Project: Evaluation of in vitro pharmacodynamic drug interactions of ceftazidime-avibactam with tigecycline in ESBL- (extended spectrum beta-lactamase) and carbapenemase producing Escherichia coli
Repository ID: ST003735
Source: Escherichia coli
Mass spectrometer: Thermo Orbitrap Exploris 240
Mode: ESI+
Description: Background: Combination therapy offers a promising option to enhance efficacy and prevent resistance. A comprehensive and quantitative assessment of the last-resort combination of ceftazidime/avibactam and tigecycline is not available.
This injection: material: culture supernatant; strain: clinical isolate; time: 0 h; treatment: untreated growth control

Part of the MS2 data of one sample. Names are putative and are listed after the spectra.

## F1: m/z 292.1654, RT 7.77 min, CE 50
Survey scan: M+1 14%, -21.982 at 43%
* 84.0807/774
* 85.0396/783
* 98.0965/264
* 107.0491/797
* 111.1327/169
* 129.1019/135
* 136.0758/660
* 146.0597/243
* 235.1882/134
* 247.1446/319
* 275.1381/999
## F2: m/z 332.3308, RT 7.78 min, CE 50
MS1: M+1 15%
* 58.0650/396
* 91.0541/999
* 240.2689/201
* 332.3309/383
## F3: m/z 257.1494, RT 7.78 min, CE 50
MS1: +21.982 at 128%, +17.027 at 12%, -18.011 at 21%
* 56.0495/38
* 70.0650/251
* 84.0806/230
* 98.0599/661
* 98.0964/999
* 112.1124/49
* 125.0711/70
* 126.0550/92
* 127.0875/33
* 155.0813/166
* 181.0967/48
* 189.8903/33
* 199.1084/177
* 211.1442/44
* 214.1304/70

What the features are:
F1 (292.1654): Likely formula C15H21N3O3 ([M+H]+, ion C15H22N3O3+). Likely class: Carboxylic acids and derivatives.
Annotated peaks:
m/z 84.0807 C5H10N+
m/z 85.0396 C3H5N2O+
m/z 98.0965 C6H12N+
m/z 107.0491 C7H7O+
m/z 129.1019 C6H13N2O+
m/z 136.0758 C8H10NO+
m/z 146.0597 C9H8NO+
m/z 247.1446 C14H19N2O2+ (CH3NO lost)
m/z 275.1381 C15H19N2O3+ (NH3 lost)
F2 (332.3308): Composition C23H42N+; not identified further. Likely class: Benzene and substituted derivatives.
Annotated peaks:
m/z 58.0650 C3H8N+
m/z 91.0541 C7H7+
m/z 240.2689 C16H34N+ (C7H8 lost)
m/z 332.3309 C23H42N+ (precursor)
F3 (257.1494): Best ion formula, uncertain: C12H21N2O4+.
Annotated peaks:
m/z 70.0650 C4H8N+
m/z 84.0806 C5H10N+
m/z 98.0599 C5H8NO+
m/z 98.0964 C6H12N+
m/z 112.1124 C7H14N+
m/z 125.0711 C6H9N2O+
m/z 126.0550 C6H8NO2+
m/z 155.0813 C7H11N2O2+
m/z 181.0967 C9H13N2O2+ (C3H8O2 lost)
m/z 199.1084 C9H15N2O3+ (C3H6O lost)
m/z 211.1442 C11H19N2O2+ (CH2O2 lost)
